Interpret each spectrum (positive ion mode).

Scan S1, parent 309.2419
67.054,40 C5H7+
79.054,24 C6H7+
81.070,57 C6H9+
83.085,35 C6H11+
93.070,38 C7H9+
95.086,51 C7H11+
107.085,36 C8H11+
109.101,32 C8H13+
121.101,88 C9H13+
133.101,28 C10H13+
135.117,66 C10H15+
147.117,28 C11H15+
151.111,26 C10H15O+
161.132,26 C12H17+
263.201,26
277.216,100 C18H29O2+
292.263,33
309.242,48 C19H33O3+ (precursor)
Which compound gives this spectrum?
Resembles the [M+H-H2O]+ spectrum of FA 18:1;O methyl ester (m/z 295.2632); the precursor differs by +O -H2. 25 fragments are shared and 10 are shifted. That gives C19H33O3+. Likely change: CH2 oxidized to a carbonyl. Treat the relationship as a lead only. RT = 7.1 min

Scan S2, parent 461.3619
69.070,6 C5H9+
81.070,16 C6H9+
95.085,13 C7H11+
109.101,9 C8H13+
123.117,6 C9H15+
149.096,5 C10H13O+
163.112,8 C11H15O+
165.091,100 C10H13O2+
177.090,6 C11H13O2+
191.106,6 C12H15O2+
205.122,9 C13H17O2+
443.353,5 C29H47O3+
What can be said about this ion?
Composition C29H49O4+; not identified further. Class: Prenol lipids. Estimated probability 1.00. RT = 7.1 min

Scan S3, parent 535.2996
57.070,12 C4H9+
71.086,11 C5H11+
85.101,9 C6H13+
95.085,7 C7H11+
176.992,56 C3H7NaO5P+
195.003,100 C3H9NaO6P+
269.039,6 C6H15NaO8P+
341.305,60 C21H41O3+
443.253,16 C21H41NaO6P+
517.287,8
535.300,50 C24H49NaO9P+ (precursor)
What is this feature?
[M+Na]+ of LPG 18:0, C24H49O9P. Estimated probability 0.91. RT = 7.1 min

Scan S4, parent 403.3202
81.070,30 C6H9+
95.085,30 C7H11+
107.085,25 C8H11+
109.101,28 C8H13+
121.101,23 C9H13+
133.101,18 C10H13+
135.117,35 C10H15+
147.117,27 C11H15+
149.132,19 C11H17+
161.133,27 C12H17+
175.148,25 C13H19+
201.163,17 C15H21+
215.179,22 C16H23+
229.195,17 C17H25+
321.257,30 C24H33+
339.268,49 C24H35O+
357.278,20 C24H37O2+
385.309,100 C26H41O2+
Identity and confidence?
Composition C26H43O3+; not identified further. Class: Steroids and steroid derivatives. Estimated probability 1.00. RT = 7.1 min

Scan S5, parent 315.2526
55.018,17 C3H3O+
55.055,27 C4H7+
57.034,91 C3H5O+
57.070,33 C4H9+
67.054,15 C5H7+
69.070,57 C5H9+
71.086,15 C5H11+
75.044,100 C3H7O2+
81.070,20 C6H9+
83.086,51 C6H11+
95.085,30 C7H11+
97.101,50 C7H13+
109.101,24 C8H13+
111.117,21 C8H15+
121.101,15 C9H13+
123.116,15 C9H15+
135.116,26 C10H15+
149.132,11 C11H17+
What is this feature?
Composition C18H35O4+; not identified further. Estimated probability 0.99. RT = 7.1 min

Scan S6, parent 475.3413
69.070,5 C5H9+
81.070,10 C6H9+
95.085,10 C7H11+
109.101,8 C8H13+
123.117,5 C9H15+
149.096,8 C10H13O+
163.112,8 C11H15O+
165.091,100 C10H13O2+
177.091,9 C11H13O2+
191.106,7 C12H15O2+
203.107,5 C13H15O2+
205.122,15 C13H17O2+
429.337,6 C28H45O3+
475.344,4 C29H47O5+ (precursor)
What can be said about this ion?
Composition C29H47O5+; not identified further. Class: Prenol lipids. Estimated probability 0.99. RT = 7.2 min

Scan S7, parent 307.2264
55.055,34 C4H7+
67.055,38 C5H7+
81.070,55 C6H9+
93.070,35 C7H9+
95.049,25 C6H7O+
95.085,64 C7H11+
107.085,31 C8H11+
109.101,34 C8H13+
119.085,25 C9H11+
121.101,29 C9H13+
123.080,44 C8H11O+
125.096,55 C8H13O+
133.101,45 C10H13+
137.096,45 C9H13O+
149.096,24 C10H13O+
151.112,36 C10H15O+
275.200,100 C18H27O2+
307.227,71 C19H31O3+ (precursor)
Which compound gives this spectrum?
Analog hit: FA 18:2;O3 | [M+H-2H2O]+ | delta +14.0157 | +CH2. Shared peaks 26, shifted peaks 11. Ion formula C19H31O3+. Likely change: one more CH2 (methylated form or homolog). The formula is firmer than the structure. RT = 7.2 min

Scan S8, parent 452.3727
60.081,14 C3H10N+
69.070,9 C5H9+
81.070,4 C6H9+
83.086,7 C6H11+
85.028,100 C4H5O2+
86.060,8 C4H8NO+
97.101,5 C7H13+
144.102,4 C7H14NO2+
452.373,49 C27H50NO4+ (precursor)
Best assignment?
Composition C27H50NO4+; not identified further. Class: Fatty Acyls. Estimated probability 1.00. RT = 7.2 min

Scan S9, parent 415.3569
57.070,10 C4H9+
69.070,7 C5H9+
81.070,10 C6H9+
83.086,7 C6H11+
85.028,37 C4H5O2+
86.032,8
95.085,18 C7H11+
97.101,10 C7H13+
105.070,7 C8H9+
107.086,7 C8H11+
109.101,17 C8H13+
119.085,79 C9H11+
121.101,10 C9H13+
133.101,15 C10H13+
135.117,12 C10H15+
157.101,13 C12H13+
379.337,22 C28H43+
397.346,100 C28H45O+
Identity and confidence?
Likely formula C28H46O2 ([M+H]+, ion C28H47O2+). Estimated probability 0.70. RT = 7.2 min

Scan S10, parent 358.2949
57.070,11 C4H9+
67.054,5 C5H7+
69.070,10 C5H9+
71.086,6 C5H11+
74.060,10 C3H8NO+
76.039,100 C2H6NO2+
81.070,9 C6H9+
83.086,10 C6H11+
95.085,16 C7H11+
97.101,9 C7H13+
102.055,8 C4H8NO2+
106.050,13 C3H8NO3+
107.085,5 C8H11+
109.101,8 C8H13+
120.065,23 C4H10NO3+
121.101,10 C9H13+
135.117,9 C10H15+
340.284,16 C20H38NO3+
Which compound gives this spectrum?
Composition C20H40NO4+; not identified further. Class: Carboxylic acids and derivatives. Estimated probability 1.00. RT = 7.2 min

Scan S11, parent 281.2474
55.055,20 C4H7+
57.070,81 C4H9+
67.054,51 C5H7+
69.070,38 C5H9+
71.086,85 C5H11+
79.054,24 C6H7+
81.070,100 C6H9+
83.086,35 C6H11+
95.086,54 C7H11+
97.101,33 C7H13+
107.085,42 C8H11+
109.101,39 C8H13+
119.085,20 C9H11+
121.101,23 C9H13+
123.117,51 C9H15+
133.101,24 C10H13+
141.127,52 C9H17O+
281.243,15
Best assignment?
Composition C18H33O2+; not identified further. Class: Fatty Acyls. Estimated probability 1.00. RT = 7.2 min

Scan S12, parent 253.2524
55.055,11 C4H7+
57.070,91 C4H9+
67.055,29 C5H7+
69.070,22 C5H9+
71.086,100 C5H11+
73.065,11 C4H9O+
81.070,67 C6H9+
83.086,19 C6H11+
85.065,6 C5H9O+
95.086,42 C7H11+
97.101,21 C7H13+
109.101,35 C8H13+
111.116,8 C8H15+
123.117,40 C9H15+
137.132,6 C10H17+
141.127,69 C9H17O+
235.242,10 C17H31+
253.253,34 C17H33O+ (precursor)
What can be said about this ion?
Composition C17H33O+; not identified further. Class: Fatty Acyls. Estimated probability 1.00. RT = 7.2 min

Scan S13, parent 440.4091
57.070,6 C4H9+
62.060,20 C2H8NO+
71.086,3 C5H11+
81.070,7 C6H9+
83.086,3 C6H11+
84.081,4 C5H10N+
85.029,14 C4H5O2+
85.065,10 C5H9O+
86.060,4 C4H8NO+
89.060,3
95.085,4 C7H11+
102.091,23 C5H12NO+
123.117,8 C9H15+
283.263,63 C18H35O2+
299.259,6
300.289,11 C18H38NO2+
340.321,84 C21H42NO2+
440.411,100 C27H54NO3+ (precursor)
Identity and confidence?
Likely formula C27H53NO3 ([M+H]+, ion C27H54NO3+). Class: Fatty Acyls. Estimated probability 0.96. RT = 7.3 min.
Chance of each structure for C27H53NO3 [M+H]+: CCCCCCCCCCCCCCCC(=O)OCCN1C(C)(C)CC(O)CC1(C)C (in silico): 20% | none of these: 80%

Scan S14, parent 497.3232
57.034,5 C3H5O+
57.070,5 C4H9+
69.070,5 C5H9+
71.086,4 C5H11+
83.086,6 C6H11+
97.101,7 C7H13+
98.984,49 H4O4P+
155.010,100 C3H8O5P+
173.021,13 C3H10O6P+
229.047,10 C6H14O7P+
Best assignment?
[M+H]+ of LPG O-18:1, C24H49O8P. Estimated probability 0.95. RT = 7.3 min

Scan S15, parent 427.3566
69.070,28 C5H9+
81.070,22 C6H9+
83.086,19 C6H11+
85.028,44 C4H5O2+
95.085,49 C7H11+
97.101,16 C7H13+
105.070,15 C8H9+
107.085,16 C8H11+
109.101,22 C8H13+
119.085,14 C9H11+
121.101,22 C9H13+
123.117,14 C9H15+
133.101,26 C10H13+
135.117,15 C10H15+
137.132,13 C10H17+
391.334,17
409.346,100 C29H45O+
427.357,62 C29H47O2+ (precursor)
Annotation?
Composition C29H47O2+; not identified further. Class: Steroids and steroid derivatives. Estimated probability 0.99. RT = 7.3 min

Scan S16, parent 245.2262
67.055,11 C5H7+
81.070,18 C6H9+
91.054,10 C7H7+
93.070,13 C7H9+
95.085,18 C7H11+
105.070,9 C8H9+
107.085,12 C8H11+
109.101,9 C8H13+
119.085,13 C9H11+
121.101,25 C9H13+
133.101,22 C10H13+
135.117,10 C10H15+
147.117,21 C11H15+
149.132,11 C11H17+
161.132,32 C12H17+
163.148,16 C12H19+
175.148,21 C13H19+
245.226,100 C18H29+ (precursor)
What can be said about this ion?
Composition C18H29+; not identified further. Estimated probability 1.00. RT = 7.4 min

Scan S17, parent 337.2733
55.055,17 C4H7+
57.034,18 C3H5O+
67.055,42 C5H7+
69.070,34 C5H9+
79.054,9 C6H7+
81.070,66 C6H9+
83.086,28 C6H11+
93.070,16 C7H9+
95.085,66 C7H11+
97.101,20 C7H13+
107.085,14 C8H11+
109.101,38 C8H13+
121.101,17 C9H13+
123.117,18 C9H15+
133.101,11 C10H13+
135.117,10 C10H15+
263.237,14 C18H31O+
337.273,100 C21H37O3+ (precursor)
Which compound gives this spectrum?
Composition C21H37O3+; not identified further. Estimated probability 1.00. RT = 7.4 min

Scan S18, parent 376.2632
86.060,100 C4H8NO+
117.070,9 C9H9+
119.085,27 C9H11+
131.085,5 C10H11+
145.101,85 C11H13+
157.101,4 C12H13+
159.117,29 C12H15+
185.132,10 C14H17+
230.154,6 C15H20NO+
376.264,25 C26H34NO+ (precursor)
Identity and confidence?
Best ion formula, uncertain: C26H34NO+. Estimated probability 0.58. RT = 7.4 min

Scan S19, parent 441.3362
69.070,23 C5H9+
81.070,22 C6H9+
83.086,18 C6H11+
93.070,12 C7H9+
95.086,41 C7H11+
97.101,19 C7H13+
107.085,14 C8H11+
109.101,32 C8H13+
121.101,16 C9H13+
123.117,20 C9H15+
145.101,12 C11H13+
147.117,15 C11H15+
149.096,13 C10H13O+
275.164,15 C17H23O3+
329.247,13 C22H33O2+
363.305,18 C27H39+
423.323,28
441.335,100 C29H45O3+ (precursor)
What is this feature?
Composition C29H45O3+; not identified further. Estimated probability 0.99. RT = 7.4 min

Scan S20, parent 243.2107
57.070,6 C4H9+
69.070,6 C5H9+
81.070,6 C6H9+
105.070,8 C8H9+
109.101,7 C8H13+
119.086,6 C9H11+
121.101,7 C9H13+
131.085,21 C10H11+
133.102,7 C10H13+
135.117,7 C10H15+
145.101,16 C11H13+
147.117,8 C11H15+
149.132,5 C11H17+
159.117,13 C12H15+
161.132,18 C12H17+
173.132,17 C13H17+
187.148,12 C14H19+
243.211,100 C18H27+ (precursor)
Best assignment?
Composition C18H27+; not identified further. Estimated probability 1.00. RT = 7.4 min.
Chance of each structure for C18H28O [M+H-H2O]+: CCC=CCC=CCC=CC=CC(O)CC=CCC (in silico): 4% | CCC=CCC=CC=CC(O)CC=CCC=CCC (in silico): 3% | CCC=CCC=CCC=CCC=CC=CC(O)CC (in silico): 3% | none of these: 90%

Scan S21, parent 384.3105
56.050,11 C3H6N+
74.060,41 C3H8NO+
102.055,44 C4H8NO2+
120.066,100 C4H10NO3+
Annotation?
Composition C22H42NO4+; not identified further. Class: Carboxylic acids and derivatives. Estimated probability 1.00. RT = 7.4 min

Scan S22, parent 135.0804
53.039,5 C4H5+
79.054,6 C6H7+
93.070,9 C7H9+
95.049,55 C6H7O+
105.045,5
107.049,100 C7H7O+
107.086,12 C8H11+
135.080,59 C9H11O+ (precursor)
Identity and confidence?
Composition C9H11O+; not identified further. Estimated probability 1.00. RT = 7.5 min

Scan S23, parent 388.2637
84.044,7 C4H6NO+
86.060,100 C4H8NO+
98.060,7 C5H8NO+
112.075,10 C6H10NO+
117.069,6 C9H9+
119.085,37 C9H11+
129.070,10 C10H9+
131.086,39 C10H11+
143.085,5 C11H11+
145.101,36 C11H13+
157.101,40 C12H13+
159.117,28 C12H15+
171.117,30 C13H15+
185.133,6 C14H17+
197.132,10 C15H17+
242.154,9 C16H20NO+
303.211,10 C23H27+
388.262,60 C27H34NO+ (precursor)
Best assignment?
Composition C27H34NO+; not identified further. Estimated probability 0.96. RT = 7.5 min

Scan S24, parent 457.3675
69.070,13 C5H9+
81.070,13 C6H9+
95.085,18 C7H11+
97.101,11 C7H13+
107.086,28 C8H11+
109.101,12 C8H13+
111.044,13 C6H7O2+
119.085,12 C9H11+
121.101,19 C9H13+
133.101,14 C10H13+
135.116,14 C10H15+
147.117,16 C11H15+
149.133,18 C11H17+
163.148,22 C12H19+
173.132,35 C13H17+
191.143,19 C13H19O+
237.148,100 C14H21O3+
457.369,47 C30H49O3+ (precursor)
What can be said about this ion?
Likely formula C30H48O3 ([M+H]+, ion C30H49O3+). Estimated probability 0.83. RT = 7.5 min.
Chance of each structure for C30H48O3 [M+H]+: Beta-Boswellic acid, CC1CCC2(C)CCC3(C)C(=CCC4C5(C)CCC(O)C(C)(C(=O)O)C5CCC43C)C2C1C: 12% | CC(C)CCCC(C)C1CCC2(C)C3C(=O)CC4C(C)(C)C(=O)CCC4(C)C3C(=O)CC12C: 7% | C=C(CCC(C)C1CCC2(C)C3=C(C(O)CC12C)C1(C)CCC(O)C(C)C1CC3=O)C(C)C: 4% | none of these: 77%

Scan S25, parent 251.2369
55.055,18 C4H7+
67.055,28 C5H7+
69.070,49 C5H9+
81.070,49 C6H9+
83.086,45 C6H11+
93.070,21 C7H9+
95.086,62 C7H11+
97.101,40 C7H13+
107.086,19 C8H11+
109.101,36 C8H13+
111.117,18 C8H15+
121.101,33 C9H13+
123.117,18 C9H15+
135.117,30 C10H15+
149.132,25 C11H17+
163.148,23 C12H19+
233.226,47 C17H29+
251.237,100 C17H31O+ (precursor)
Which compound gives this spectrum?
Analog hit: FA 18:1 | [M+H-H2O]+ | delta -14.0157 | -CH2. 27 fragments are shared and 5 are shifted. That gives C17H31O+. RT = 7.5 min

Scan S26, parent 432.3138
56.050,33 C3H6N+
74.024,47 C2H4NO2+
75.026,26 C3H7S+
95.086,5 C7H11+
102.055,9 C4H8NO2+
149.027,19 C5H9O3S+
166.053,100 C5H12NO3S+
322.311,12 C21H40NO+
368.316,97 C22H42NO3+
432.313,7 C23H46NO4S+ (precursor)
What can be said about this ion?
Likely formula C23H45NO4S ([M+H]+, ion C23H46NO4S+). Class: Carboxylic acids and derivatives. Estimated probability 0.99. RT = 7.5 min.
Chance of each structure for C23H45NO4S [M+H]+: 4-methylsulfinyl-2-(octadecanoylamino)butanoic acid, CCCCCCCCCCCCCCCCCC(=O)NC(CCS(C)=O)C(=O)O (in silico): 17% | none of these: 83%

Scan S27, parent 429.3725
57.070,7 C4H9+
69.070,7 C5H9+
71.086,7 C5H11+
81.070,7 C6H9+
83.086,7 C6H11+
95.086,15 C7H11+
105.070,7 C8H9+
109.101,13 C8H13+
119.085,6 C9H11+
121.101,10 C9H13+
133.101,17 C10H13+
135.116,6 C10H15+
157.101,13 C12H13+
159.117,6 C12H15+
163.112,6 C11H15O+
393.352,18 C29H45+
411.362,100 C29H47O+
429.378,16
Best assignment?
Likely formula C29H48O2 ([M+H]+, ion C29H49O2+). Class: Steroids and steroid derivatives. Estimated probability 0.75. RT = 7.5 min.
Chance of each structure for C29H48O2 [M+H]+: 6alpha-hydroxystigmast-4-en-3-one, CCC(CCC(C)C1CCC2C3CC(O)C4=CC(=O)CCC4(C)C3CCC12C)C(C)C: 9% | CCC(CCC(C)C1CCC2C3C(=O)C=C4CC(O)CCC4(C)C3CCC12C)C(C)C: 8% | none of these: 83%

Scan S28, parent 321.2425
55.018,39 C3H3O+
55.055,32 C4H7+
67.055,26 C5H7+
81.070,34 C6H9+
93.070,24 C7H9+
95.049,24 C6H7O+
95.086,45 C7H11+
97.101,21 C7H13+
107.086,23 C8H11+
123.080,52 C8H11O+
125.096,100 C8H13O+
133.101,30 C10H13+
137.096,33 C9H13O+
149.096,22 C10H13O+
151.112,29 C10H15O+
177.127,34 C12H17O+
275.201,74 C18H27O2+
321.242,57 C20H33O3+ (precursor)
Annotation?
Composition C20H33O3+; not identified further. Possibly formed in the source. Estimated probability 1.00. RT = 7.5 min

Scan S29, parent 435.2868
55.055,6 C4H7+
67.055,5 C5H7+
69.070,11 C5H9+
81.070,19 C6H9+
83.086,10 C6H11+
95.086,18 C7H11+
97.101,11 C7H13+
98.984,16 H4O4P+
109.101,17 C8H13+
111.117,8 C8H15+
113.000,98 CH6O4P+
119.086,6 C9H11+
121.101,5 C9H13+
135.117,5 C10H15+
155.010,23 C3H8O5P+
169.026,100 C4H10O5P+
183.041,25 C5H12O5P+
187.036,15 C4H12O6P+
What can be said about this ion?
Likely formula C22H43O6P ([M+H]+, ion C22H44O6P+). Estimated probability 0.95. RT = 7.5 min.
Chance of each structure for C22H43O6P [M+H]+: CCCCCCCCC=CCCCCCCC=COCC(O)COP(=O)(O)OC (in silico): 15% | none of these: 85%

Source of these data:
Source given for the study: environmental samples
Acquired on: Q Exactive
Run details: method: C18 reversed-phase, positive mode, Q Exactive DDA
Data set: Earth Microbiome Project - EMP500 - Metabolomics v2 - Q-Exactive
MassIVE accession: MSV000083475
